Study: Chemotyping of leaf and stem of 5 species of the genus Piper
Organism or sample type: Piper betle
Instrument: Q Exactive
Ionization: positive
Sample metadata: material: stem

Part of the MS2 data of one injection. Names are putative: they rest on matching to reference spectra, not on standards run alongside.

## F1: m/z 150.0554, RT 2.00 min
94.0658	1 C6H8N+ (loss of C2O2)
99.0039	2
104.0710	2
122.0196	6
122.0604	19 C7H8NO+ (loss of CO)
122.0809	1
132.0039	3
132.0447	11 C8H6NO+ (loss of H2O)
132.0657	4
150.0552	100 C8H8NO2+ precursor
Annotation: Composition C8H8NO2+; not identified further. Estimated probability 1.00.
Chance of each structure for C8H7NO2 [M+H]+: 3H-indole-2,3-diol, OC1=Nc2ccccc2C1O: 0.16; 2-oxo-N-phenylacetamide, O=CC(=O)Nc1ccccc1: 0.04; something else: 0.80

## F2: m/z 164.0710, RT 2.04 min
108.0813	9 C7H10N+ (loss of C2O2)
117.9668	2
118.0656	21 C8H8N+ (loss of CH2O2)
119.0496	2
136.0760	100 C8H10NO+ (loss of CO)
139.9826	4
140.9822	12
146.0603	25 C9H8NO+ (loss of H2O)
146.0815	3
164.0709	85 C9H10NO2+ precursor
Annotation: Composition C9H10NO2+; not identified further. Estimated probability 1.00.

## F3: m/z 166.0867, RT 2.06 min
103.0548	2 C8H7+ (loss of CH5NO2)
120.0812	32 C8H10N+ (loss of CH2O2)
121.0651	2 C8H9O+ (loss of CH3NO)
125.0475	4 C6H7NO2+•
131.0496	2 C9H7O+ (loss of H2O + NH3)
138.0552	22 C7H8NO2+ (loss of C2H4)
142.9673	5
148.0759	17 C9H10NO+ (loss of H2O)
151.0630	2
166.0865	100 C9H12NO2+ precursor
Annotation: Likely formula C9H11NO2 ([M+H]+, ion C9H12NO2+). Estimated probability 0.75.

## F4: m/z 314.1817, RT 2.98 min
73.0656	20 C4H9O+
85.0291	3
89.0604	13 C4H9O2+
117.0915	4 C6H13O2+ (loss of C6H15NO6)
127.0393	1
135.1019	100 C6H15O3+ (loss of C6H13NO5)
145.0495	1
Annotation: Likely formula C12H24O8 ([M+NH4]+, ion C12H28NO8+). Likely class: Organooxygen compounds. Estimated probability 1.00.
Chance of each structure for C12H24O8 [M+NH4]+: CCOCCOCCOC1OC(CO)C(O)C(O)C1O (in silico): 0.18; something else: 0.82

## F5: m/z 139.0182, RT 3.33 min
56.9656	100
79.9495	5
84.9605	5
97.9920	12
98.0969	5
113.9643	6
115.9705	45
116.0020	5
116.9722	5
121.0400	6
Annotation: No annotation.

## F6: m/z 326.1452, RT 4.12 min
69.0343	7 C4H5O+
85.0291	50 C4H5O2+
87.0084	15 C3H3O3+
97.0290	17 C5H5O2+
105.0188	100 C3H5O4+
109.0289	16 C6H5O2+
127.0393	66 C6H7O3+ (loss of C6H17NO6)
145.0497	32 C6H9O4+ (loss of C6H15NO5)
231.0503	28 C9H11O7+ (loss of C3H13NO2)
249.0607	18 C9H13O8+ (loss of C3H11NO)
Annotation: Likely formula C12H20O9 ([M+NH4]+, ion C12H24NO9+). Likely class: Organooxygen compounds. Estimated probability 0.99.
Chance of each structure for C12H20O9 [M+NH4]+: CC(C)OC1OC(COC(=O)CC(=O)O)C(O)C(O)C1O (in silico): 0.15; CCCOC1OC(COC(=O)CC(=O)O)C(O)C(O)C1O (in silico): 0.07; something else: 0.78

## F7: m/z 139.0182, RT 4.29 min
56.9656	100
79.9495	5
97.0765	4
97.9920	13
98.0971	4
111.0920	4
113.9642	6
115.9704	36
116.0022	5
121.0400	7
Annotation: No confident match or formula.

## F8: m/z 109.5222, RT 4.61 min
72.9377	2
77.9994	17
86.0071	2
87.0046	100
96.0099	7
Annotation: No confident match or formula.

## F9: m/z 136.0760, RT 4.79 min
74.0688	7
80.0498	2 C5H6N+ (loss of C3H4O)
91.0548	25 C7H7+ (loss of CH3NO)
93.0577	8
94.0660	3 C6H8N+ (loss of C2H2O)
104.0311	2
108.0813	28 C7H10N+ (loss of CO)
117.9602	2
119.0492	4 C8H7O+ (loss of NH3)
136.0759	100 C8H10NO+ precursor
Annotation: Composition C8H10NO+; not identified further. Estimated probability 1.00.

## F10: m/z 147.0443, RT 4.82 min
83.0135	2
91.0548	20 C7H7+ (loss of C2O2)
101.0602	7
111.0445	3
119.0495	60 C8H7O+ (loss of CO)
123.9647	15
124.0153	37
128.9511	5
142.0257	4
147.0442	100 C9H7O2+ precursor
Annotation: Composition C9H7O2+; not identified further. Estimated probability 1.00.

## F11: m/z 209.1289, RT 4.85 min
84.9604	14
85.9635	2
102.9708	2
125.9867	4
126.9902	2
136.0760	15 C8H10NO+ (loss of C3H7NO)
143.9970	5
145.0009	3
164.0708	100 C9H10NO2+ (loss of C2H7N)
167.9774	1
Annotation: Composition C11H17N2O2+; not identified further. Estimated probability 0.98.

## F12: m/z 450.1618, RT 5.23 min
85.0291	98 C4H5O2+
97.0291	37 C5H5O2+
105.0188	90 C3H5O4+
127.0393	100 C6H7O3+
145.0498	60 C6H9O4+
149.0598	39 C9H9O2+
209.0807	35 C11H13O4+
275.0917	59 C15H15O5+ (loss of C3H13NO7)
293.1020	43 C15H17O6+ (loss of C3H11NO6)
379.1031	40 C18H19O9+ (loss of H9NO3)
Annotation: Likely formula C18H24O12 ([M+NH4]+, ion C18H28NO12+). Estimated probability 0.99.

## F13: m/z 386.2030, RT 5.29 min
73.0292	47 C3H5O2+
85.0291	75 C4H5O2+
97.0290	44 C5H5O2+
115.0394	47 C5H7O3+
127.0394	43 C6H7O3+
133.0498	64 C5H9O4+
145.0498	100 C6H9O4+
163.0603	37 C6H11O5+
259.0815	24
295.1028	23
Annotation: Likely formula C15H28O10 ([M+NH4]+, ion C15H32NO10+). Estimated probability 0.98.
Chance of each structure for C15H28O10 [M+NH4]+: CCCCOC1OC(COC2OCC(O)C(O)C2O)C(O)C(O)C1O (in silico): 0.07; CCC(C)OC1OC(COC2OCC(O)C(O)C2O)C(O)C(O)C1O (in silico): 0.05; CC(C)COC1OC(COC2OCC(O)C(O)C2O)C(O)C(O)C1O (in silico): 0.04; something else: 0.84

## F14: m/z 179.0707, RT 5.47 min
59.0500	29 C3H7O+ (loss of C7H4O2)
73.0292	16 C3H5O2+ (loss of C7H6O)
105.0703	57 C8H9+ (loss of C2H2O3)
123.0809	28 C8H11O+ (loss of C2O2)
133.0650	98 C9H9O+ (loss of CH2O2)
147.0443	27 C9H7O2+ (loss of CH4O)
151.0755	28 C9H11O2+ (loss of CO)
155.9753	15
161.0599	100 C10H9O2+ (loss of H2O)
179.0713	56 C10H11O3+ precursor
Annotation: Composition C10H11O3+; not identified further. Estimated probability 1.00.

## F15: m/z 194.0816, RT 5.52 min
93.0341	3
106.0656	4 C7H8N+ (loss of C3H4O3)
107.0495	1
134.0603	100 C8H8NO+ (loss of C2H4O2)
135.0443	11 C8H7O2+ (loss of C2H5NO)
162.0552	54 C9H8NO2+ (loss of CH4O)
170.9736	2
194.0815	19 C10H12NO3+ precursor
Annotation: Composition C10H12NO3+; not identified further. Estimated probability 1.00.

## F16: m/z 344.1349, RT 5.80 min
85.0291	11 C4H5O2+
89.0604	6 C4H9O2+
133.0859	5 C6H13O3+
145.0499	7 C6H9O4+ (loss of C9H13NO4)
147.0443	82 C9H7O2+ (loss of C6H15NO6)
148.0477	4
165.0549	100 C9H9O3+ (loss of C6H13NO5)
180.0872	7 C6H14NO5+ (loss of C9H8O3)
327.2013	6
344.1343	11 C15H22NO8+ precursor
Annotation: Likely formula C15H18O8 ([M+NH4]+, ion C15H22NO8+). Likely class: Organooxygen compounds. Estimated probability 0.99.
Chance of each structure for C15H18O8 [M+NH4]+: O=C(O)C=Cc1ccc(OC2OC(CO)C(O)C(O)C2O)cc1: 0.30; Coumaroyl Hexoside, O=C(C=Cc1ccc(O)cc1)OC1OC(CO)C(O)C(O)C1O: 0.08; O=C(O)C=Cc1ccccc1OC1OC(CO)C(O)C(O)C1O: 0.05; something else: 0.57

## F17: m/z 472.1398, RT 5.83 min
76.0223	14 C2H6NS+
162.0222	30 C5H8NO3S+
165.0549	43 C9H9O3+
179.0488	76
197.0271	100 C9H9O3S+
233.0594	23
325.0856	28 C14H17N2O5S+ (loss of C5H9NO4)
343.0963	49 C14H19N2O6S+ (loss of C5H7NO3)
397.1072	21 C17H21N2O7S+ (loss of C2H5NO2)
472.1392	26 C19H26N3O9S+ precursor
Annotation: Likely formula C19H25N3O9S ([M+H]+, ion C19H26N3O9S+). Likely class: Carboxylic acids and derivatives. Estimated probability 0.99.

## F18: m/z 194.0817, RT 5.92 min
79.0549	2
93.0341	7 C6H5O+ (loss of C4H7NO2)
106.0656	5 C7H8N+ (loss of C3H4O3)
107.0496	2
134.0603	100 C8H8NO+ (loss of C2H4O2)
135.0443	40 C8H7O2+ (loss of C2H5NO)
162.0552	81 C9H8NO2+ (loss of CH4O)
170.9732	2
194.0815	16 C10H12NO3+ precursor
Annotation: Composition C10H12NO3+; not identified further. Estimated probability 1.00.

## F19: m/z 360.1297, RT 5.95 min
85.0291	9 C4H5O2+
127.0394	3
145.0497	5 C6H9O4+
147.0443	5 C9H7O2+
163.0392	100 C9H7O3+ (loss of C6H15NO6)
164.0426	12
180.0869	4 C6H14NO5+ (loss of C9H8O4)
181.0498	90 C9H9O4+ (loss of C6H13NO5)
198.0764	2
360.1291	7 C15H22NO9+ precursor
Annotation: Composition C15H22NO9+; not identified further. Likely class: Organooxygen compounds. Estimated probability 1.00.

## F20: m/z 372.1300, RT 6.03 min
111.0445	7 C6H7O2+
123.0445	100 C7H7O2+
193.0499	7 C10H9O4+ (loss of C6H13NO5)
217.0497	9
233.0814	2
245.0449	14 C13H9O5+ (loss of C3H13NO4)
261.0761	7 C14H13O5+ (loss of C2H9NO4)
277.0703	3
323.0767	85 C15H15O8+ (loss of CH7NO)
372.1291	3 C16H22NO9+ precursor
Annotation: Likely formula C16H18O9 ([M+NH4]+, ion C16H22NO9+). Estimated probability 0.87.

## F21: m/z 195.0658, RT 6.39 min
55.0187	100 C3H3O+ (loss of C7H8O3)
89.0604	80
109.9591	18
116.9684	39
121.0652	34 C8H9O+ (loss of C2H2O3)
123.0445	27 C7H7O2+ (loss of C3H4O2)
133.0862	23
139.0755	14 C8H11O2+ (loss of C2O2)
149.0600	40 C9H9O2+ (loss of CH2O2)
167.0706	42 C9H11O3+ (loss of CO)
Annotation: Likely formula C10H10O4 ([M+H]+, ion C10H11O4+). Estimated probability 0.97.

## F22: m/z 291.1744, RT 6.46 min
84.0815	18 C5H10N+
132.0844	100 C6H14NS+ (loss of C7H13NO3)
215.1387	1
291.1739	41 C13H27N2O3S+ precursor
Annotation: Likely formula C13H26N2O3S ([M+H]+, ion C13H27N2O3S+). Likely class: Carboxylic acids and derivatives. Estimated probability 0.99.

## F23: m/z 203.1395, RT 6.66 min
61.0405	28
71.0863	22 C5H11+ (loss of C4H8N2O3)
87.0560	47 C3H7N2O+ (loss of C6H12O2)
89.0352	21 C2H5N2O2+ (loss of C7H14O)
99.0810	25 C6H11O+ (loss of C3H8N2O2)
114.1282	13 C7H16N+ (loss of C2H3NO3)
125.0965	9 C8H13O+ (loss of CH6N2O2)
142.1229	51 C8H16NO+ (loss of CH3NO2)
143.1069	11 C8H15O2+ (loss of CH4N2O)
203.1394	100 C9H19N2O3+ precursor
Annotation: Composition C9H19N2O3+; not identified further. Estimated probability 1.00.

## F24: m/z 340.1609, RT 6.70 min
69.0344	7 C4H5O+
85.0291	50 C4H5O2+
87.0083	14 C3H3O3+
97.0289	15 C5H5O2+
105.0188	100 C3H5O4+
109.0289	19 C6H5O2+
127.0394	65 C6H7O3+
145.0497	30 C6H9O4+ (loss of C7H17NO5)
231.0504	32
249.0611	20
Annotation: Likely formula C13H22O9 ([M+NH4]+, ion C13H26NO9+). Estimated probability 0.99.
Chance of each structure for C13H22O9 [M+NH4]+: CCCCOC1OC(COC(=O)CC(=O)O)C(O)C(O)C1O (in silico): 0.11; CC(C)COC1OC(COC(=O)CC(=O)O)C(O)C(O)C1O (in silico): 0.03; something else: 0.86

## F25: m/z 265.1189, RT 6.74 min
60.0452	13 C2H6NO+
88.0400	7 C3H6NO2+ (loss of C10H11NO2)
102.0556	23 C4H8NO2+ (loss of C9H9NO2)
162.0552	13 C9H8NO2+ (loss of C4H9NO2)
164.0709	17 C9H10NO2+ (loss of C4H7NO2)
174.0553	24 C10H8NO2+ (loss of C3H9NO2)
188.0710	100 C11H10NO2+ (loss of C2H7NO2)
190.0864	5 C11H12NO2+ (loss of C2H5NO2)
216.0659	16 C12H10NO3+ (loss of CH7NO)
233.0924	28 C12H13N2O3+ (loss of CH4O)
Annotation: Likely formula C13H16N2O4 ([M+H]+, ion C13H17N2O4+). Estimated probability 0.91.

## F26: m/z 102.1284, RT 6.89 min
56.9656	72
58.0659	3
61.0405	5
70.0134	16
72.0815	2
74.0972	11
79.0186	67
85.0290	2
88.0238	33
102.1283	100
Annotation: Not annotated.

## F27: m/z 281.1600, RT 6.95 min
57.0707	32 C4H9+
63.0449	54 C2H7O2+
85.0291	13 C4H5O2+ (loss of C8H20O5)
97.0292	2
101.0964	2
119.1071	100 C6H15O2+ (loss of C6H10O5)
127.0394	1
216.9512	6
222.0847	7
234.9611	5
Annotation: Likely formula C12H24O7 ([M+H]+, ion C12H25O7+). Likely class: Organooxygen compounds. Estimated probability 0.98.
Chance of each structure for C12H24O7 [M+H]+: 2-(2-butoxyethoxy)-6-(hydroxymethyl)oxane-3,4,5-triol, CCCCOCCOC1OC(CO)C(O)C(O)C1O (in silico): 0.22; something else: 0.78

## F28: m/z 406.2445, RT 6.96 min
95.0863	4
109.1017	5 C8H13+
119.0860	16 C9H11+
133.1016	17 C10H13+
135.1172	4
173.1330	8 C13H17+
175.1485	100 C13H19+
191.1434	34 C13H19O+
193.1592	9 C13H21O+
209.1538	10 C13H21O2+ (loss of C6H15NO6)
Annotation: Likely formula C19H32O8 ([M+NH4]+, ion C19H36NO8+). Estimated probability 0.98.

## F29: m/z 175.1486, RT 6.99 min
69.0707	14 C5H9+ (loss of C8H10)
84.9603	12
88.0221	9
92.9503	7
105.0706	9 C8H9+ (loss of C5H10)
119.0859	46 C9H11+ (loss of C4H8)
133.1013	38 C10H13+ (loss of C3H6)
141.9589	6
151.9378	9
175.1484	100 C13H19+ precursor
Annotation: Composition C13H19+; not identified further. Estimated probability 1.00.

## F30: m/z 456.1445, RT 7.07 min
76.0222	32 C2H6NS+
84.0451	4 C4H6NO+
130.0502	8 C5H8NO3+
131.0494	18 C9H7O+
144.0118	6 C5H6NO2S+
149.0599	36 C9H9O2+
162.0221	43 C5H8NO3S+
179.0487	89
233.0591	26 C8H13N2O4S+
308.0913	100 C10H18N3O6S+ (loss of C9H8O2)
Annotation: Likely formula C19H25N3O8S ([M+H]+, ion C19H26N3O8S+). Likely class: Carboxylic acids and derivatives. Estimated probability 0.99.
Chance of each structure for C19H25N3O8S [M+H]+: NC(CCC(=O)NC(CSC(CC=O)c1ccccc1O)C(=O)NCC(=O)O)C(=O)O: 0.31; O=C(O)CNC(=O)C(CS)NC(=O)CCC(NC(Cc1ccccc1)C(=O)O)C(=O)O: 0.08; something else: 0.61

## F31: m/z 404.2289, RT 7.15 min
95.0862	14 C7H11+
113.0602	10 C6H9O2+
123.0809	14 C8H11O+
135.1172	11 C10H15+
149.0964	17 C10H13O+
161.1328	11 C12H17+
163.1121	9 C11H15O+
189.1278	12 C13H17O+
207.1384	100 C13H19O2+ (loss of C6H15NO6)
225.1489	13 C13H21O3+ (loss of C6H13NO5)
Annotation: Likely formula C19H30O8 ([M+NH4]+, ion C19H34NO8+). Estimated probability 0.98.

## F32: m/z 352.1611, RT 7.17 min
69.0707	38 C5H9+
85.0291	39 C4H5O2+
86.0971	15
87.0083	9 C3H3O3+
97.0291	29 C5H5O2+
105.0188	100 C3H5O4+
127.0394	67 C6H7O3+
145.0499	51 C6H9O4+
231.0503	44
249.0609	39 C9H13O8+ (loss of C5H13NO)
Annotation: Likely formula C14H22O9 ([M+NH4]+, ion C14H26NO9+). Estimated probability 0.99.
Chance of each structure for C14H22O9 [M+NH4]+: CC(C)=CCOC1OC(COC(=O)CC(=O)O)C(O)C(O)C1O (in silico): 0.10; C=CC(C)(C)OC1OC(COC(=O)CC(=O)O)C(O)C(O)C1O (in silico): 0.04; something else: 0.86

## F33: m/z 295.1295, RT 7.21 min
60.0453	34 C2H6NO+
102.0556	56 C4H8NO2+ (loss of C10H11NO3)
162.0548	33 C9H8NO2+ (loss of C5H11NO3)
186.0554	23 C11H8NO2+ (loss of C3H11NO3)
188.0709	27 C11H10NO2+ (loss of C3H9NO3)
194.0816	48 C10H12NO3+ (loss of C4H7NO2)
202.0501	100 C11H8NO3+ (loss of C3H11NO2)
204.0659	87 C11H10NO3+ (loss of C3H9NO2)
214.0500	55 C12H8NO3+ (loss of C2H11NO2)
231.0768	90 C12H11N2O3+ (loss of C2H8O2)
Annotation: Likely formula C14H18N2O5 ([M+H]+, ion C14H19N2O5+). Estimated probability 0.96.

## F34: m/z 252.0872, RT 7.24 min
71.0499	13 C4H7O+ (loss of C8H7NO4)
97.9919	19
104.0348	100 C3H6NO3+ (loss of C9H8O2)
106.0656	13 C7H8N+ (loss of C5H6O5)
107.0497	92 C7H7O+ (loss of C5H7NO4)
131.0494	34 C9H7O+ (loss of C3H7NO4)
149.0600	19 C9H9O2+ (loss of C3H5NO3)
187.9872	7
192.0658	63 C10H10NO3+ (loss of C2H4O2)
234.1127	44
Annotation: Likely formula C12H13NO5 ([M+H]+, ion C12H14NO5+). Estimated probability 0.96.
Chance of each structure for C12H13NO5 [M+H]+: O=C(O)CC(=O)NC(CC(=O)O)c1ccccc1 (in silico): 0.21; something else: 0.79

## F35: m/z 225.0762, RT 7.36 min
113.9642	4
119.0495	11 C8H7O+ (loss of C3H6O4)
141.9589	6
147.0442	14 C9H7O2+ coumaroyl acylium
159.9693	5
160.9870	6
175.0393	56 C10H7O3+ (loss of CH6O2)
192.0420	8
201.9734	7
207.0655	100 C11H11O4+ (loss of H2O)
Annotation: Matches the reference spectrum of Sinapic acid. Formula C11H12O5, ion [M+H]+, structure c1c(C=CC(=O)O)cc(OC)c(O)c1OC. Belongs to Phenylpropanoids and polyketides / Cinnamic acids and derivatives.

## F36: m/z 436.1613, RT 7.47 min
85.0290	2
121.0652	27 C8H9O+
137.0236	27 C7H5O3+
138.0916	28 C8H12NO+
274.1076	100 C15H16NO4+ (loss of C6H10O5)
Annotation: Composition C21H26NO9+; not identified further. Likely class: Organooxygen compounds. Estimated probability 1.00.

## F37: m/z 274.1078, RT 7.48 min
121.0652	100 C8H9O+ (loss of C7H7NO3)
137.0236	97 C7H5O3+ (loss of C8H11NO)
138.0916	74 C8H12NO+ (loss of C7H4O3)
186.9231	4
204.9333	3
214.9177	6
229.0862	10 C14H13O3+ (loss of CH3NO)
232.9285	30
250.9391	15
274.1075	75 C15H16NO4+ precursor
Annotation: Composition C15H16NO4+; not identified further. Possibly formed in the source. Estimated probability 0.99.

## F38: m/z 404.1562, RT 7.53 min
85.0292	2
145.0503	1
147.0445	2
163.0391	2
175.0393	13 C10H7O3+
180.0873	4
207.0655	100 C11H11O4+ (loss of C6H15NO6)
225.0761	64 C11H13O5+ (loss of C6H13NO5)
Annotation: Likely formula C17H22O10 ([M+NH4]+, ion C17H26NO10+). Likely class: Organooxygen compounds. Estimated probability 1.00.
Chance of each structure for C17H22O10 [M+NH4]+: Sinapic acid O-glucoside, COc1cc(C=CC(=O)O)cc(OC)c1OC1OC(CO)C(O)C(O)C1O: 0.44; Sinapoylhexoside, COc1cc(C=CC(=O)OC2OC(CO)C(O)C(O)C2O)cc(OC)c1O: 0.40; something else: 0.16
